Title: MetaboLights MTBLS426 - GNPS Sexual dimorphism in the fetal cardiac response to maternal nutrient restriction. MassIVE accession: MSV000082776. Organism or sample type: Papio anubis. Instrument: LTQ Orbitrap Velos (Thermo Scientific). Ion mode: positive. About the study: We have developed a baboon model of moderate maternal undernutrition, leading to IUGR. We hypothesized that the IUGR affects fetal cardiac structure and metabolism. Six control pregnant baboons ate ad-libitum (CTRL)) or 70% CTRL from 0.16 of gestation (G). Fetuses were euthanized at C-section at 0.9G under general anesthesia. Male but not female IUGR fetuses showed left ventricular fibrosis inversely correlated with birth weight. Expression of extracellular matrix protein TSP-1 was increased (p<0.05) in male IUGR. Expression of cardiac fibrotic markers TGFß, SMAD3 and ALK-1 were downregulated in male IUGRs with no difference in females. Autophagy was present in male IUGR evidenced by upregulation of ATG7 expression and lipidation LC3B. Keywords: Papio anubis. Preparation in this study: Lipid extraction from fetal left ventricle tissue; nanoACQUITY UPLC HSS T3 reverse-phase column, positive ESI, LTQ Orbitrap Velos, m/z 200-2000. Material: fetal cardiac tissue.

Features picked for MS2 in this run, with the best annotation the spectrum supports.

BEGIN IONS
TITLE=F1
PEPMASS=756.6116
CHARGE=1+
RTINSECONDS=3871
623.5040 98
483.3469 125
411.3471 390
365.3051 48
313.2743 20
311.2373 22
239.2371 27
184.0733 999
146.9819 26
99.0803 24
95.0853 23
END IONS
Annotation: [M+NH4]+ of TG 44:6, C47H78O6 (rule-based lipid annotation). Only the total of carbons and double bonds is known.
Assigned peaks: m/z 365.3051 C23H41O3+; m/z 411.3471 C25H47O4+; m/z 483.3469 C31H47O4+; m/z 623.5040 C41H67O4+

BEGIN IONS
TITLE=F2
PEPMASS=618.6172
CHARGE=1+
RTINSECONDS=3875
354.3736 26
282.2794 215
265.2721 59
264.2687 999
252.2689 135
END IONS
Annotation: Lipid: Cer 18:1;O2/23:0 (C41H81NO3, [M+H-H2O]+).
Assigned peaks: m/z 252.2689 C17H34N+; m/z 264.2687 C18H34N+; m/z 282.2794 C18H36NO+

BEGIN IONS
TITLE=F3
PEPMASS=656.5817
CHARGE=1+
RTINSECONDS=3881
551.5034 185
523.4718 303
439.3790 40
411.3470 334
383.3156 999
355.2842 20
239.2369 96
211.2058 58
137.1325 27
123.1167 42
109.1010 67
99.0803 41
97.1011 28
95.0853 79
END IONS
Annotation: Lipid: TG 36:0 (C39H74O6, [M+NH4]+).
Assigned peaks: m/z 95.0853 C7H11+; m/z 99.0803 C6H11O+; m/z 109.1010 C8H13+; m/z 123.1167 C9H15+; m/z 211.2058 C14H27O+; m/z 239.2369 C16H31O+; m/z 383.3156 C23H43O4+; m/z 411.3470 C25H47O4+; m/z 523.4718 C33H63O4+; m/z 551.5034 C35H67O4+

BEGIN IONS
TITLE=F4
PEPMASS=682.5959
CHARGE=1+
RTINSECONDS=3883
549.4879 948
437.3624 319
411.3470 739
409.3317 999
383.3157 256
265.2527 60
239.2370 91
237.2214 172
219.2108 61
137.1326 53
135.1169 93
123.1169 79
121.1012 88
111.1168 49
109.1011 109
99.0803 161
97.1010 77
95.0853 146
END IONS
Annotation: Lipid: TG 38:1 (C41H76O6, [M+NH4]+). Sum composition; the individual chains are not resolved.
Assigned peaks: m/z 95.0853 C7H11+; m/z 97.1010 C7H13+; m/z 99.0803 C6H11O+; m/z 109.1011 C8H13+; m/z 111.1168 C8H15+; m/z 121.1012 C9H13+; m/z 123.1169 C9H15+; m/z 135.1169 C10H15+; m/z 137.1326 C10H17+; m/z 219.2108 C16H27+; m/z 237.2214 C16H29O+; m/z 239.2370 C16H31O+; m/z 265.2527 C18H33O+; m/z 383.3157 C23H43O4+; m/z 409.3317 C25H45O4+; m/z 411.3470 C25H47O4+; m/z 437.3624 C27H49O4+; m/z 549.4879 C35H65O4+

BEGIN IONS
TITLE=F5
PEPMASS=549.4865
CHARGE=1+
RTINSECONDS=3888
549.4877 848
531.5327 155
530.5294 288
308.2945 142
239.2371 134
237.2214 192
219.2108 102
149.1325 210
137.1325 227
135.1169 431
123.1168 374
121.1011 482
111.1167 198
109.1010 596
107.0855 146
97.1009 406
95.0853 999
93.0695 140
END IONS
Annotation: Likely formula C35H66O5 ([M+H-H2O]+, ion C35H65O4+).
Assigned peaks: m/z 93.0695 C7H9+; m/z 95.0853 C7H11+; m/z 97.1009 C7H13+; m/z 107.0855 C8H11+; m/z 109.1010 C8H13+; m/z 111.1167 C8H15+; m/z 121.1011 C9H13+; m/z 123.1168 C9H15+; m/z 135.1169 C10H15+; m/z 137.1325 C10H17+; m/z 149.1325 C11H17+; m/z 219.2108 C16H27+; m/z 237.2214 C16H29O+; m/z 239.2371 C16H31O+; m/z 549.4877 C35H65O4+ precursor

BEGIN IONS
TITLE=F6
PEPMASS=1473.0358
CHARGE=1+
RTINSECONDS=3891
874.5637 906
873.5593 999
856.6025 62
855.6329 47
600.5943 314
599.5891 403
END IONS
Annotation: Unknown.

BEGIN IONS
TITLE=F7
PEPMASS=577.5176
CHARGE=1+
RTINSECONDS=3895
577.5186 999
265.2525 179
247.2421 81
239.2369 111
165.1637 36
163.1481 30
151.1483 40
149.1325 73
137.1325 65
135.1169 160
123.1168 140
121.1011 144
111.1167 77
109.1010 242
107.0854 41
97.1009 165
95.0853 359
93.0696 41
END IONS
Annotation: Ion formula C37H69O4+; adduct and structure open.
Assigned peaks: m/z 93.0696 C7H9+; m/z 95.0853 C7H11+; m/z 97.1009 C7H13+; m/z 107.0854 C8H11+; m/z 109.1010 C8H13+; m/z 111.1167 C8H15+; m/z 121.1011 C9H13+; m/z 123.1168 C9H15+; m/z 135.1169 C10H15+; m/z 137.1325 C10H17+; m/z 149.1325 C11H17+; m/z 151.1483 C11H19+; m/z 163.1481 C12H19+; m/z 165.1637 C12H21+; m/z 239.2369 C16H31O+; m/z 247.2421 C18H31+; m/z 265.2525 C18H33O+; m/z 577.5186 C37H69O4+ precursor

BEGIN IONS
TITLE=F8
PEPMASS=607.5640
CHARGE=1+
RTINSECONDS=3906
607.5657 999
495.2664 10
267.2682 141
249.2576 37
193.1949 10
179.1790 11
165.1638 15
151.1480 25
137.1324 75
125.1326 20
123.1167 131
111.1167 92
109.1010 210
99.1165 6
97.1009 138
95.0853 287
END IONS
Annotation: Ion formula C39H75O4+; adduct and structure open.
Assigned peaks: m/z 95.0853 C7H11+; m/z 97.1009 C7H13+; m/z 109.1010 C8H13+; m/z 111.1167 C8H15+; m/z 123.1167 C9H15+; m/z 125.1326 C9H17+; m/z 137.1324 C10H17+; m/z 151.1480 C11H19+; m/z 165.1638 C12H21+; m/z 249.2576 C18H33+; m/z 267.2682 C18H35O+; m/z 607.5657 C39H75O4+ precursor

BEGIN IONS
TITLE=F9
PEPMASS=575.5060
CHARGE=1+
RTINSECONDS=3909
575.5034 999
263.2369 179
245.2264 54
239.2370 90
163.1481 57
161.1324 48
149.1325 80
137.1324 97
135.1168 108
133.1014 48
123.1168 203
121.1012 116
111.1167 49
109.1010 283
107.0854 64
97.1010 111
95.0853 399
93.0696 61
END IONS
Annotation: Likely formula C37H68O5 ([M+H-H2O]+, ion C37H67O4+).
Assigned peaks: m/z 93.0696 C7H9+; m/z 95.0853 C7H11+; m/z 97.1010 C7H13+; m/z 107.0854 C8H11+; m/z 109.1010 C8H13+; m/z 111.1167 C8H15+; m/z 121.1012 C9H13+; m/z 123.1168 C9H15+; m/z 133.1014 C10H13+; m/z 135.1168 C10H15+; m/z 137.1324 C10H17+; m/z 149.1325 C11H17+; m/z 161.1324 C12H17+; m/z 163.1481 C12H19+; m/z 239.2370 C16H31O+; m/z 245.2264 C18H29+; m/z 263.2369 C18H31O+; m/z 575.5034 C37H67O4+ precursor

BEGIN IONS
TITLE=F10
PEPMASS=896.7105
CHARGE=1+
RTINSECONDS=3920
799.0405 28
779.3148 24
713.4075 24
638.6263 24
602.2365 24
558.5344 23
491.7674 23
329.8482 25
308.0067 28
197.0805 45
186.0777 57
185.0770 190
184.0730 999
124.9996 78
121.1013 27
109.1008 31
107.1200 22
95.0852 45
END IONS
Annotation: Lipid: PC 44:3 (C52H98NO8P, [M+H]+). Sum composition; the individual chains are not resolved.
Assigned peaks: m/z 95.0852 C7H11+; m/z 124.9996 C2H6O4P+; m/z 184.0730 C5H15NO4P+; m/z 197.0805 C10H13O4+

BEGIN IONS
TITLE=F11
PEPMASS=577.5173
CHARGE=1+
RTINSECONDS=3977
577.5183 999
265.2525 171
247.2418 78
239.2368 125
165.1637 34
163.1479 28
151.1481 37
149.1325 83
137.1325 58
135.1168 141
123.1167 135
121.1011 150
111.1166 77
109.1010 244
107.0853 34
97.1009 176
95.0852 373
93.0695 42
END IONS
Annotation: Ion formula C37H69O4+; adduct and structure open.
Assigned peaks: m/z 93.0695 C7H9+; m/z 95.0852 C7H11+; m/z 97.1009 C7H13+; m/z 107.0853 C8H11+; m/z 109.1010 C8H13+; m/z 111.1166 C8H15+; m/z 121.1011 C9H13+; m/z 123.1167 C9H15+; m/z 135.1168 C10H15+; m/z 137.1325 C10H17+; m/z 149.1325 C11H17+; m/z 151.1481 C11H19+; m/z 163.1479 C12H19+; m/z 165.1637 C12H21+; m/z 239.2368 C16H31O+; m/z 247.2418 C18H31+; m/z 265.2525 C18H33O+; m/z 577.5183 C37H69O4+ precursor

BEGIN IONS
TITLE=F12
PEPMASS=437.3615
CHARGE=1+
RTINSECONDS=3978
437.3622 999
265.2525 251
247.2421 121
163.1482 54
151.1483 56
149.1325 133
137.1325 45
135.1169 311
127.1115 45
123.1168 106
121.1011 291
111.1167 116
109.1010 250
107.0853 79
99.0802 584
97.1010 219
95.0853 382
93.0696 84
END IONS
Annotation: Ion formula C27H49O4+; adduct and structure open.
Assigned peaks: m/z 93.0696 C7H9+; m/z 95.0853 C7H11+; m/z 97.1010 C7H13+; m/z 99.0802 C6H11O+; m/z 107.0853 C8H11+; m/z 109.1010 C8H13+; m/z 111.1167 C8H15+; m/z 121.1011 C9H13+; m/z 123.1168 C9H15+; m/z 127.1115 C8H15O+; m/z 135.1169 C10H15+; m/z 137.1325 C10H17+; m/z 149.1325 C11H17+; m/z 151.1483 C11H19+; m/z 163.1482 C12H19+; m/z 247.2421 C18H31+; m/z 265.2525 C18H33O+; m/z 437.3622 C27H49O4+ precursor

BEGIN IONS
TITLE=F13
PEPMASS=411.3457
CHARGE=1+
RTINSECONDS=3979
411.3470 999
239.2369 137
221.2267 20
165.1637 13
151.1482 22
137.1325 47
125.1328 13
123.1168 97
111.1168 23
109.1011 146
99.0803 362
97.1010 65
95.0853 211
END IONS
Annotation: Ion formula C25H47O4+; adduct and structure open.
Assigned peaks: m/z 95.0853 C7H11+; m/z 97.1010 C7H13+; m/z 99.0803 C6H11O+; m/z 109.1011 C8H13+; m/z 111.1168 C8H15+; m/z 123.1168 C9H15+; m/z 137.1325 C10H17+; m/z 151.1482 C11H19+; m/z 221.2267 C16H29+; m/z 239.2369 C16H31O+; m/z 411.3470 C25H47O4+ precursor

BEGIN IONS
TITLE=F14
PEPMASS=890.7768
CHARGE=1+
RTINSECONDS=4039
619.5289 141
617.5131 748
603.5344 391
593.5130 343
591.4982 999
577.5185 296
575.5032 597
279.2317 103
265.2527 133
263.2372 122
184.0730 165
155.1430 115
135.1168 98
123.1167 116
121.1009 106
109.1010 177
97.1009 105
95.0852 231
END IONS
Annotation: Likely formula C55H100O7 ([M+NH4]+, ion C55H104NO7+).
Assigned peaks: m/z 95.0852 C7H11+; m/z 97.1009 C7H13+; m/z 109.1010 C8H13+; m/z 121.1009 C9H13+; m/z 123.1167 C9H15+; m/z 135.1168 C10H15+; m/z 155.1430 C10H19O+; m/z 184.0730 C9H12O4+•; m/z 263.2372 C18H31O+; m/z 265.2527 C18H33O+; m/z 279.2317 C18H31O2+; m/z 575.5032 C37H67O4+; m/z 577.5185 C37H69O4+; m/z 591.4982 C37H67O5+; m/z 593.5130 C37H69O5+; m/z 603.5344 C39H71O4+; m/z 617.5131 C39H69O5+; m/z 619.5289 C39H71O5+

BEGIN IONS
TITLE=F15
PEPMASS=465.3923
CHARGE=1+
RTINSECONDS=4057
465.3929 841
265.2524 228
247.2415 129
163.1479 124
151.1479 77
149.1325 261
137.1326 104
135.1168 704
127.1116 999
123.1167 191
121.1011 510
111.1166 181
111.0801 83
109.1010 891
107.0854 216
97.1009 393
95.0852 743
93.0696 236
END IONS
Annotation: Ion formula C29H53O4+; adduct and structure open.
Assigned peaks: m/z 93.0696 C7H9+; m/z 95.0852 C7H11+; m/z 97.1009 C7H13+; m/z 107.0854 C8H11+; m/z 109.1010 C8H13+; m/z 111.0801 C7H11O+; m/z 111.1166 C8H15+; m/z 121.1011 C9H13+; m/z 123.1167 C9H15+; m/z 127.1116 C8H15O+; m/z 135.1168 C10H15+; m/z 137.1326 C10H17+; m/z 149.1325 C11H17+; m/z 151.1479 C11H19+; m/z 163.1479 C12H19+; m/z 247.2415 C18H31+; m/z 265.2524 C18H33O+; m/z 465.3929 C29H53O4+ precursor

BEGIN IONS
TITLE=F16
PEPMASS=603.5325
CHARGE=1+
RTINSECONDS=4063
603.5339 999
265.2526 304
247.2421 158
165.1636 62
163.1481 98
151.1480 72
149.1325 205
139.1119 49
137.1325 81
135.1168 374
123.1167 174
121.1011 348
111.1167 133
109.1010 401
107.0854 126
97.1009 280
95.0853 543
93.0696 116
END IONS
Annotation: Likely formula C39H72O5 ([M+H-H2O]+, ion C39H71O4+). Class: Glycerolipids.
Assigned peaks: m/z 93.0696 C7H9+; m/z 95.0853 C7H11+; m/z 97.1009 C7H13+; m/z 107.0854 C8H11+; m/z 109.1010 C8H13+; m/z 111.1167 C8H15+; m/z 121.1011 C9H13+; m/z 123.1167 C9H15+; m/z 135.1168 C10H15+; m/z 137.1325 C10H17+; m/z 139.1119 C9H15O+; m/z 149.1325 C11H17+; m/z 151.1480 C11H19+; m/z 163.1481 C12H19+; m/z 165.1636 C12H21+; m/z 247.2421 C18H31+; m/z 265.2526 C18H33O+; m/z 603.5339 C39H71O4+ precursor

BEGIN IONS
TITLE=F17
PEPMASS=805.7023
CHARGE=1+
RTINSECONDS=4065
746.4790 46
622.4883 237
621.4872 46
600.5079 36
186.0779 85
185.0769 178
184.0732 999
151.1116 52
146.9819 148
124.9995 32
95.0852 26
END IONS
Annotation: Unassigned.

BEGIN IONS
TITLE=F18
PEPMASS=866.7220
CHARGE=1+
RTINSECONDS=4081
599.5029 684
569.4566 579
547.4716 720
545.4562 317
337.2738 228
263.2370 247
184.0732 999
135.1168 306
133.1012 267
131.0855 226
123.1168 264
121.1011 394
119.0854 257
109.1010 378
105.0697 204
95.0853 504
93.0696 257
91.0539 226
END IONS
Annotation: triacylglycerol; TG 52:7; C55H92O6; [M+NH4]+. Sum composition; the individual chains are not resolved.
Assigned peaks: m/z 91.0539 C7H7+; m/z 93.0696 C7H9+; m/z 95.0853 C7H11+; m/z 105.0697 C8H9+; m/z 109.1010 C8H13+; m/z 119.0854 C9H11+; m/z 121.1011 C9H13+; m/z 123.1168 C9H15+; m/z 131.0855 C10H11+; m/z 133.1012 C10H13+; m/z 135.1168 C10H15+; m/z 263.2370 C18H31O+; m/z 337.2738 C21H37O3+; m/z 545.4562 C35H61O4+; m/z 547.4716 C35H63O4+; m/z 569.4566 C37H61O4+; m/z 599.5029 C39H67O4+

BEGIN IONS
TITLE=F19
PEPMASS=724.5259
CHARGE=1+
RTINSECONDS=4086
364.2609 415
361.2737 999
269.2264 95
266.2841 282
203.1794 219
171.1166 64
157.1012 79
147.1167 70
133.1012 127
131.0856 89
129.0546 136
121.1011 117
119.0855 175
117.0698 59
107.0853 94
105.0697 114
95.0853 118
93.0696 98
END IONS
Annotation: Ion formula C41H75NO7P+; adduct and structure open.
Assigned peaks: m/z 93.0696 C7H9+; m/z 95.0853 C7H11+; m/z 105.0697 C8H9+; m/z 107.0853 C8H11+; m/z 117.0698 C9H9+; m/z 119.0855 C9H11+; m/z 121.1011 C9H13+; m/z 129.0546 C6H9O3+; m/z 131.0856 C10H11+; m/z 133.1012 C10H13+; m/z 147.1167 C11H15+; m/z 157.1012 C12H13+; m/z 171.1166 C13H15+; m/z 203.1794 C15H23+; m/z 266.2841 C18H36N+; m/z 269.2264 C20H29+; m/z 361.2737 C23H37O3+; m/z 364.2609 C18H39NO4P+

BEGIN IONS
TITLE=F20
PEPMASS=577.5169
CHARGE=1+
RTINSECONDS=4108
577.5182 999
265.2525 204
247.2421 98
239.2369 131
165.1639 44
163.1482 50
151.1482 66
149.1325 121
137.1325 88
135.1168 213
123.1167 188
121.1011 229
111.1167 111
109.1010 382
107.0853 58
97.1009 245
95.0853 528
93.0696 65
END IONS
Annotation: Ion formula C37H69O4+; adduct and structure open. Class: Glycerolipids.
Assigned peaks: m/z 93.0696 C7H9+; m/z 95.0853 C7H11+; m/z 97.1009 C7H13+; m/z 107.0853 C8H11+; m/z 109.1010 C8H13+; m/z 111.1167 C8H15+; m/z 121.1011 C9H13+; m/z 123.1167 C9H15+; m/z 135.1168 C10H15+; m/z 137.1325 C10H17+; m/z 149.1325 C11H17+; m/z 151.1482 C11H19+; m/z 163.1482 C12H19+; m/z 165.1639 C12H21+; m/z 239.2369 C16H31O+; m/z 247.2421 C18H31+; m/z 265.2525 C18H33O+; m/z 577.5182 C37H69O4+ precursor

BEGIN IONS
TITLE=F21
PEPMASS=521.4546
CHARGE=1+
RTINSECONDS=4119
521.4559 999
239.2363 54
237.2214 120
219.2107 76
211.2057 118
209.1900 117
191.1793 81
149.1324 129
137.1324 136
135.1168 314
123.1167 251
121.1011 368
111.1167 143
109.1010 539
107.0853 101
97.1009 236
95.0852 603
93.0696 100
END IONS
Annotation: Ion formula C33H61O4+; adduct and structure open.
Assigned peaks: m/z 93.0696 C7H9+; m/z 95.0852 C7H11+; m/z 97.1009 C7H13+; m/z 107.0853 C8H11+; m/z 109.1010 C8H13+; m/z 111.1167 C8H15+; m/z 121.1011 C9H13+; m/z 123.1167 C9H15+; m/z 135.1168 C10H15+; m/z 137.1324 C10H17+; m/z 149.1324 C11H17+; m/z 191.1793 C14H23+; m/z 209.1900 C14H25O+; m/z 211.2057 C14H27O+; m/z 219.2107 C16H27+; m/z 237.2214 C16H29O+; m/z 239.2363 C16H31O+; m/z 521.4559 C33H61O4+ precursor

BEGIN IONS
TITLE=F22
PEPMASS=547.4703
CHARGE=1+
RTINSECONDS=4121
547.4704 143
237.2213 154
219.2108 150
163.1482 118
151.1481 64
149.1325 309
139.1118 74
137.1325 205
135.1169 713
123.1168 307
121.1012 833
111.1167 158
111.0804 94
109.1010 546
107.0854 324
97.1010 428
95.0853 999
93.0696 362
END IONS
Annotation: Ion formula C35H63O4+; adduct and structure open.
Assigned peaks: m/z 93.0696 C7H9+; m/z 95.0853 C7H11+; m/z 97.1010 C7H13+; m/z 107.0854 C8H11+; m/z 109.1010 C8H13+; m/z 111.0804 C7H11O+; m/z 111.1167 C8H15+; m/z 121.1012 C9H13+; m/z 123.1168 C9H15+; m/z 135.1169 C10H15+; m/z 137.1325 C10H17+; m/z 139.1118 C9H15O+; m/z 149.1325 C11H17+; m/z 151.1481 C11H19+; m/z 163.1482 C12H19+; m/z 219.2108 C16H27+; m/z 237.2213 C16H29O+; m/z 547.4704 C35H63O4+ precursor

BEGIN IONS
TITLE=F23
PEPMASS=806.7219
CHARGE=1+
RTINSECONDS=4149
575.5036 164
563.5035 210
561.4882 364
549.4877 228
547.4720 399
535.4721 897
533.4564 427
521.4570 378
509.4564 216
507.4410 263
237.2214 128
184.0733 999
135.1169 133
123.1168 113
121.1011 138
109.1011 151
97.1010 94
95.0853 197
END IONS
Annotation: Level 3: TG 47:2 | C50H92O6 | [M+NH4]+. Only the total of carbons and double bonds is known.
Assigned peaks: m/z 95.0853 C7H11+; m/z 97.1010 C7H13+; m/z 109.1011 C8H13+; m/z 121.1011 C9H13+; m/z 123.1168 C9H15+; m/z 135.1169 C10H15+; m/z 237.2214 C16H29O+; m/z 507.4410 C32H59O4+; m/z 509.4564 C32H61O4+; m/z 521.4570 C33H61O4+; m/z 533.4564 C34H61O4+; m/z 535.4721 C34H63O4+; m/z 547.4720 C35H63O4+; m/z 549.4877 C35H65O4+; m/z 561.4882 C36H65O4+; m/z 563.5035 C36H67O4+; m/z 575.5036 C37H67O4+

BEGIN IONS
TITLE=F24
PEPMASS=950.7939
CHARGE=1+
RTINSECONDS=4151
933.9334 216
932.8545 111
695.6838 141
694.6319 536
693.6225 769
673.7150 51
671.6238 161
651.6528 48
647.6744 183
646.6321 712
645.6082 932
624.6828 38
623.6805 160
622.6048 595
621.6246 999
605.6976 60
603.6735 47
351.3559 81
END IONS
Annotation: No annotation.

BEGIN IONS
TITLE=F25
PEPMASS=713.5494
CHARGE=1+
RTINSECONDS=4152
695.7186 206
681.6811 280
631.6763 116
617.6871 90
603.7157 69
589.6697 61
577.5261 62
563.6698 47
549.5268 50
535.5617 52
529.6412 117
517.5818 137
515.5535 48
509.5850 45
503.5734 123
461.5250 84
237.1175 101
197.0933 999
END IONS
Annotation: Unassigned.

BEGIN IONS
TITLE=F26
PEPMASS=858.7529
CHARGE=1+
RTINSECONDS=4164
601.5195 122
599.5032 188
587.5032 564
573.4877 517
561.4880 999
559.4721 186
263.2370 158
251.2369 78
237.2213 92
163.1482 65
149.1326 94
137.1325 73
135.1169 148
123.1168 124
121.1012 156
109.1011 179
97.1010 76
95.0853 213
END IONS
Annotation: Lipid: TG 51:4 (C54H96O6, [M+NH4]+). Only the total of carbons and double bonds is known.
Assigned peaks: m/z 95.0853 C7H11+; m/z 97.1010 C7H13+; m/z 109.1011 C8H13+; m/z 121.1012 C9H13+; m/z 123.1168 C9H15+; m/z 135.1169 C10H15+; m/z 137.1325 C10H17+; m/z 149.1326 C11H17+; m/z 163.1482 C12H19+; m/z 237.2213 C16H29O+; m/z 251.2369 C17H31O+; m/z 263.2370 C18H31O+; m/z 559.4721 C36H63O4+; m/z 561.4880 C36H65O4+; m/z 573.4877 C37H65O4+; m/z 587.5032 C38H67O4+; m/z 599.5032 C39H67O4+; m/z 601.5195 C39H69O4+

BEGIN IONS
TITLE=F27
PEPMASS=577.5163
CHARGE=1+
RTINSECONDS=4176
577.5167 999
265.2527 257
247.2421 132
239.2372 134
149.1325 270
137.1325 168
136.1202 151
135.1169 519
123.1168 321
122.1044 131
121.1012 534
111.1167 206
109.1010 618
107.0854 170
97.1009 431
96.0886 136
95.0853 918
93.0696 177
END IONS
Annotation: Ion formula C37H69O4+; adduct and structure open.
Assigned peaks: m/z 93.0696 C7H9+; m/z 95.0853 C7H11+; m/z 97.1009 C7H13+; m/z 107.0854 C8H11+; m/z 109.1010 C8H13+; m/z 111.1167 C8H15+; m/z 121.1012 C9H13+; m/z 123.1168 C9H15+; m/z 135.1169 C10H15+; m/z 137.1325 C10H17+; m/z 149.1325 C11H17+; m/z 239.2372 C16H31O+; m/z 247.2421 C18H31+; m/z 265.2527 C18H33O+; m/z 577.5167 C37H69O4+ precursor

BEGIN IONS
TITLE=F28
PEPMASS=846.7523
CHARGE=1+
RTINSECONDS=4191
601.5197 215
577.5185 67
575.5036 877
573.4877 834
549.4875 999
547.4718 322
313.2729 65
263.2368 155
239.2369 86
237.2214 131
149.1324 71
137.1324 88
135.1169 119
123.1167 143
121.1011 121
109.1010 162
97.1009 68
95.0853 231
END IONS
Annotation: Lipid: TG 50:3 (C53H96O6, [M+NH4]+). Only the total of carbons and double bonds is known.
Assigned peaks: m/z 95.0853 C7H11+; m/z 97.1009 C7H13+; m/z 109.1010 C8H13+; m/z 121.1011 C9H13+; m/z 123.1167 C9H15+; m/z 135.1169 C10H15+; m/z 137.1324 C10H17+; m/z 149.1324 C11H17+; m/z 237.2214 C16H29O+; m/z 239.2369 C16H31O+; m/z 263.2368 C18H31O+; m/z 313.2729 C19H37O3+; m/z 547.4718 C35H63O4+; m/z 549.4875 C35H65O4+; m/z 573.4877 C37H65O4+; m/z 575.5036 C37H67O4+; m/z 577.5185 C37H69O4+; m/z 601.5197 C39H69O4+

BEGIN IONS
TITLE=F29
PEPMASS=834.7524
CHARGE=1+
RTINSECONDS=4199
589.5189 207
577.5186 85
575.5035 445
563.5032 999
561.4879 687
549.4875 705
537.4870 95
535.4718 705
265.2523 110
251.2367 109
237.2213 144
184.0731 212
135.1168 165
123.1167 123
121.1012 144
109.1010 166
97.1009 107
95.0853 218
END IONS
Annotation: [M+NH4]+ of TG 49:2, C52H96O6 (rule-based lipid annotation). Only the total of carbons and double bonds is known.
Assigned peaks: m/z 95.0853 C7H11+; m/z 97.1009 C7H13+; m/z 109.1010 C8H13+; m/z 121.1012 C9H13+; m/z 123.1167 C9H15+; m/z 135.1168 C10H15+; m/z 237.2213 C16H29O+; m/z 251.2367 C17H31O+; m/z 265.2523 C18H33O+; m/z 535.4718 C34H63O4+; m/z 537.4870 C34H65O4+; m/z 549.4875 C35H65O4+; m/z 561.4879 C36H65O4+; m/z 563.5032 C36H67O4+; m/z 575.5035 C37H67O4+; m/z 577.5186 C37H69O4+; m/z 589.5189 C38H69O4+
